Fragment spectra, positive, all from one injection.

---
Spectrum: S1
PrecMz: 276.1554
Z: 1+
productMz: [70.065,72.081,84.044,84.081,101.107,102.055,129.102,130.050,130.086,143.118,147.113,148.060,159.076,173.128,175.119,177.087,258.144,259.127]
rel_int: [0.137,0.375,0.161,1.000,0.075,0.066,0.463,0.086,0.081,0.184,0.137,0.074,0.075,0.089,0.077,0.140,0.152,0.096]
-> C11H22N3O5+; most likely C11H21N3O5 as [M+H]+. No structure assigned. Estimated probability 0.96. Observed at 0.7 min.
Structure candidates for C11H21N3O5 [M+H]+, most likely first: H-Glu-Lys-OH, NCCCCC(NC(=O)C(N)CCC(=O)O)C(=O)O: 0.44 | gamma-Glutamyllysine, NCCCCC(NC(=O)CCC(N)C(=O)O)C(=O)O: 0.20 | lysylglutamic acid, NCCCCC(N)C(=O)NC(CCC(=O)O)C(=O)O: 0.11 | none of these: 0.25
Annotated peaks: 70.065 = C4H8N+ | 72.081 = C4H10N+ | 84.044 = C4H6NO+ | 84.081 = C5H10N+ | 101.107 = C5H13N2+ | 102.055 = C4H8NO2+ | 129.102 = C6H13N2O+ | 130.050 = C5H8NO3+ | 130.086 = C6H12NO2+ | 143.118 = C7H15N2O+ | 147.113 = C6H15N2O2+ | 148.060 = C5H10NO4+ | 159.076 = C6H11N2O3+ | 173.128 = C8H17N2O2+ | 177.087 = C6H13N2O4+ (C5H9NO lost) | 258.144 = C11H20N3O4+ (H2O lost)

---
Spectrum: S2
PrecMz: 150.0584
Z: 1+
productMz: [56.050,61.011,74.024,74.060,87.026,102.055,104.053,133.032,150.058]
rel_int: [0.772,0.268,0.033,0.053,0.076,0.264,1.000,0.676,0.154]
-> [M+H]+ of Methionine (C5H11NO2S); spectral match. CSCCC(N)C(=O)O. Observed at 0.7 min.
Annotated peaks: 56.050 = C3H6N+ (C2H6O2S lost) | 61.011 = C2H5S+ (C3H7NO2 lost) | 74.024 = C2H4NO2+ (C3H8S lost) | 74.060 = C3H8NO+ (C2H4OS lost) | 87.026 = C4H7S+ (CH5NO2 lost) | 102.055 = C4H8NO2+ (CH4S lost) | 104.053 = C4H10NS+ (CH2O2 lost) | 133.032 = C5H9O2S+ (NH3 lost) | 150.058 = C5H12NO2S+ precursor

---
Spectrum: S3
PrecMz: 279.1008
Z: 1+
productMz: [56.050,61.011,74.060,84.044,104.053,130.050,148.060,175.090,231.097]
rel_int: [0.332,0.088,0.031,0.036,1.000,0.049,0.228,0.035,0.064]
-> C10H19N2O5S+; most likely C10H18N2O5S as [M+H]+. No structure assigned. Estimated probability 0.97. Observed at 0.7 min.
Structure candidates for C10H18N2O5S [M+H]+, most likely first: Met-Glu, CSCCC(N)C(=O)NC(CCC(=O)O)C(=O)O: 0.59 | none of these: 0.41
Annotated peaks: 56.050 = C3H6N+ | 61.011 = C2H5S+ | 104.053 = C4H10NS+ | 130.050 = C5H8NO3+ | 148.060 = C5H10NO4+ | 231.097 = C9H15N2O5+ (CH4S lost)

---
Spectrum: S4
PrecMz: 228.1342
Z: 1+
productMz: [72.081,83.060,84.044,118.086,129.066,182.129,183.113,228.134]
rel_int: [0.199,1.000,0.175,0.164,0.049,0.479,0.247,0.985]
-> Level 3: related to the [M+H]+ ion of Pyroglutamylvaline, CC(C)C(NC(=O)C1CCC(=O)N1)C(=O)O, with +HN -O (-0.9840 Da). That gives C10H17N3O3 ([M+H]+). The link is tentative. Observed at 0.8 min.
Annotated peaks: 72.081 = C4H10N+ | 83.060 = C4H7N2+ | 84.044 = C4H6NO+ | 118.086 = C5H12NO2+ | 129.066 = C5H9N2O2+ (C5H9NO lost) | 182.129 = C9H16N3O+ (CH2O2 lost) | 183.113 = C9H15N2O2+ (CH3NO lost) | 228.134 = C10H18N3O3+ precursor

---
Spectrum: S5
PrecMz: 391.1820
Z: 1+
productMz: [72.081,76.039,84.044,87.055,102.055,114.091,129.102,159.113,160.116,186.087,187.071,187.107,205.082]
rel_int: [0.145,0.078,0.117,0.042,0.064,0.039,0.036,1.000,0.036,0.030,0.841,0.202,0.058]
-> C15H27N4O8+; most likely C15H26N4O8 as [M+H]+. No structure assigned. Estimated probability 0.99. Observed at 0.8 min.
Structure candidates for C15H26N4O8 [M+H]+, most likely first: CC(C)C(NC(=O)C(N)CO)C(=O)NC(CCC(=O)O)C(=O)NCC(=O)O (in silico): 0.18 | AS-I toxin, CC(C)C(NC(=O)C(N)CO)C(=O)NCC(=O)NC(CCC(=O)O)C(=O)O: 0.03 | none of these: 0.79
Annotated peaks: 72.081 = C4H10N+ | 76.039 = C2H6NO2+ | 84.044 = C4H6NO+ | 87.055 = C3H7N2O+ | 102.055 = C4H8NO2+ | 159.113 = C7H15N2O2+ | 187.071 = C7H11N2O4+ | 187.107 = C8H15N2O3+ | 205.082 = C7H13N2O5+

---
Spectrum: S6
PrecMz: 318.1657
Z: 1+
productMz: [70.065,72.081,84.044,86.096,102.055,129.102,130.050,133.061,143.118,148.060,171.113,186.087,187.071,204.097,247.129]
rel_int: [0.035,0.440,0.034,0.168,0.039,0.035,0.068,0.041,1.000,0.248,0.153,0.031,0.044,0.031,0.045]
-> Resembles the [M+H]+ spectrum of Leu-Glu (CC(C)CC(N)C(=O)NC(CCC(=O)O)C(=O)O, m/z 261.1445); the precursor differs by +C2H3NO. That gives C13H23N3O6 ([M+H]+). The formula is firmer than the structure. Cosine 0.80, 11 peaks. Observed at 0.8 min.
Annotated peaks: 70.065 = C4H8N+ | 72.081 = C4H10N+ | 84.044 = C4H6NO+ | 86.096 = C5H12N+ | 102.055 = C4H8NO2+ | 129.102 = C6H13N2O+ | 130.050 = C5H8NO3+ | 143.118 = C7H15N2O+ | 148.060 = C5H10NO4+ | 171.113 = C8H15N2O2+ | 187.071 = C7H11N2O4+ | 204.097 = C7H14N3O4+

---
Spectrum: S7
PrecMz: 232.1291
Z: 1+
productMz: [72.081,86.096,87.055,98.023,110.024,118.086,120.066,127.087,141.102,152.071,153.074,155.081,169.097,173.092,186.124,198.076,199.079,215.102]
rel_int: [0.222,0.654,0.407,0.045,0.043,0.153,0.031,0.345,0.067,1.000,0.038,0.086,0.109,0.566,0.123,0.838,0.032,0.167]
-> C9H18N3O4+; most likely C9H17N3O4 as [M+H]+. No structure assigned. Estimated probability 1.00. Observed at 0.8 min.
Structure candidates for C9H17N3O4 [M+H]+, most likely first: Asn-Val, CC(C)C(NC(=O)C(N)CC(N)=O)C(=O)O: 0.32 | none of these: 0.68
Annotated peaks: 72.081 = C4H10N+ | 86.096 = C5H12N+ | 87.055 = C3H7N2O+ | 98.023 = C4H4NO2+ | 110.024 = C5H4NO2+ | 118.086 = C5H12NO2+ | 127.087 = C6H11N2O+ | 141.102 = C7H13N2O+ (C2H5NO3 lost) | 152.071 = C8H10NO2+ (CH8N2O2 lost) | 155.081 = C7H11N2O2+ (C2H7NO2 lost) | 169.097 = C8H13N2O2+ (CH5NO2 lost) | 173.092 = C7H13N2O3+ (C2H5NO lost) | 186.124 = C8H16N3O2+ (CH2O2 lost) | 215.102 = C9H15N2O4+ (NH3 lost)

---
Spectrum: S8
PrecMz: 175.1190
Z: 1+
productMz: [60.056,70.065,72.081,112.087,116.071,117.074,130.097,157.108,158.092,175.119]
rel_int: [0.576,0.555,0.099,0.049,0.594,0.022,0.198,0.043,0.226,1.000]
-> [M+H]+ of Arginine (C6H14N4O2); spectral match. N=C(N)NCCCC(N)C(=O)O Isomers are not excluded. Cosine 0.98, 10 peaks. Observed at 0.8 min.
Annotated peaks: 70.065 = C4H8N+ | 72.081 = C4H10N+ | 112.087 = C5H10N3+ (CH5NO2 lost) | 116.071 = C5H10NO2+ from *CCCC(N)C(=O)O | 130.097 = C5H12N3O+ (CH3NO lost) | 157.108 = C6H13N4O+ (H2O lost) | 158.092 = C6H12N3O2+ (NH3 lost) | 175.119 = C6H15N4O2+ precursor

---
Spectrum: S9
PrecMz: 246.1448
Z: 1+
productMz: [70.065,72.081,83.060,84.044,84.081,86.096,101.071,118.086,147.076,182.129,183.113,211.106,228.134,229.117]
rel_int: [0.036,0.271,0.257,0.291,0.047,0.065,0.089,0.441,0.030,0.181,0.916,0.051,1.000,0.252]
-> C10H20N3O4+; most likely C10H19N3O4 as [M+H]+. No structure assigned. Class: Carboxylic acids and derivatives. Estimated probability 0.99. Observed at 0.8 min.
Structure candidates for C10H19N3O4 [M+H]+, most likely first: Glutaminyl-Valine, CC(C)C(NC(=O)C(N)CCC(N)=O)C(=O)O: 0.44 | none of these: 0.56
Annotated peaks: 72.081 = C4H10N+ | 83.060 = C4H7N2+ | 84.044 = C4H6NO+ | 84.081 = C5H10N+ | 86.096 = C5H12N+ | 101.071 = C4H9N2O+ | 118.086 = C5H12NO2+ | 182.129 = C9H16N3O+ (CH2O2 + H2O lost) | 183.113 = C9H15N2O2+ (CH5NO2 lost) | 228.134 = C10H18N3O3+ (H2O lost) | 229.117 = C10H17N2O4+ (NH3 lost)

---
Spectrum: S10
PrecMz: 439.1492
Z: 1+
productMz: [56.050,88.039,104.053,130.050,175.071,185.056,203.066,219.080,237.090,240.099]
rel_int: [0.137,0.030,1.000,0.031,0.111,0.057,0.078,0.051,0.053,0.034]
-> C15H27N4O9S+; most likely C15H26N4O9S as [M+H]+. No structure assigned. Class: Polypeptides. Estimated probability 0.99. Observed at 0.8 min.
Structure candidates for C15H26N4O9S [M+H]+, most likely first: CSCCC(NC(=O)C(CO)NC(=O)C(N)CC(=O)O)C(=O)NC(CO)C(=O)O (in silico): 0.04 | CSCCC(N)C(=O)NC(CO)C(=O)NC(CC(=O)O)C(=O)NC(CO)C(=O)O (in silico): 0.04 | CSCCC(NC(=O)C(CC(=O)O)NC(=O)C(N)CO)C(=O)NC(CO)C(=O)O (in silico): 0.03 | none of these: 0.89
Annotated peaks: 56.050 = C3H6N+ | 104.053 = C4H10NS+ | 175.071 = C6H11N2O4+ | 185.056 = C7H9N2O4+ | 203.066 = C7H11N2O5+ | 219.080 = C8H15N2O3S+ | 237.090 = C8H17N2O4S+

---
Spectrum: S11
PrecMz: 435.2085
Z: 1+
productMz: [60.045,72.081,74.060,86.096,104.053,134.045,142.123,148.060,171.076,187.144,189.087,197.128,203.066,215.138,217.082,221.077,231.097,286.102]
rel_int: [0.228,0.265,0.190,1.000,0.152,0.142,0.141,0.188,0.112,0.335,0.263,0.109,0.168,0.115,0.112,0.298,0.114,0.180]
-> C17H31N4O9+; most likely C17H30N4O9 as [M+H]+. No structure assigned. Estimated probability 0.99. Observed at 0.8 min.
Structure candidates for C17H30N4O9 [M+H]+, most likely first: CC(C)CC(N)C(=O)NC(C(=O)NC(CO)C(=O)NC(CC(=O)O)C(=O)O)C(C)O (in silico): 0.07 | CCC(C)C(N)C(=O)NC(C(=O)NC(CO)C(=O)NC(CC(=O)O)C(=O)O)C(C)O (in silico): 0.04 | none of these: 0.89
Annotated peaks: 60.045 = C2H6NO+ | 72.081 = C4H10N+ | 74.060 = C3H8NO+ | 86.096 = C5H12N+ | 134.045 = C4H8NO4+ | 142.123 = C8H16NO+ | 148.060 = C5H10NO4+ | 171.076 = C7H11N2O3+ | 187.144 = C9H19N2O2+ | 189.087 = C7H13N2O4+ | 197.128 = C10H17N2O2+ | 203.066 = C7H11N2O5+ | 215.138 = C10H19N2O3+ | 217.082 = C8H13N2O5+ | 221.077 = C7H13N2O6+ | 231.097 = C9H15N2O5+

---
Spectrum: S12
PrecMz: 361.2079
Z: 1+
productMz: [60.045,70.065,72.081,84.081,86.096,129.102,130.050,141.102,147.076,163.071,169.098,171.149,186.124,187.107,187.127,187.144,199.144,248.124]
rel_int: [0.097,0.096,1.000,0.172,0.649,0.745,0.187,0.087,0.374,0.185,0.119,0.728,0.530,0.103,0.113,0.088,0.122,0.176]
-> C15H29N4O6+; most likely C15H28N4O6 as [M+H]+. No structure assigned. Estimated probability 0.97. Observed at 0.8 min.
Annotated peaks: 60.045 = C2H6NO+ | 70.065 = C4H8N+ | 72.081 = C4H10N+ | 84.081 = C5H10N+ | 86.096 = C5H12N+ | 129.102 = C6H13N2O+ | 130.050 = C5H8NO3+ | 141.102 = C7H13N2O+ | 147.076 = C5H11N2O3+ | 163.071 = C5H11N2O4+ | 169.098 = C8H13N2O2+ | 171.149 = C9H19N2O+ | 186.124 = C8H16N3O2+ | 187.107 = C8H15N2O3+ | 187.144 = C9H19N2O2+ | 199.144 = C10H19N2O2+ | 248.124 = C9H18N3O5+

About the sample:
Organism listed for the study: Mammalia
Mass spectrometer: Q Exactive
Method: LC-MS/MS, Q Exactive, DDA
Extract: 50% methanol
Material: in vitro digested food
Title: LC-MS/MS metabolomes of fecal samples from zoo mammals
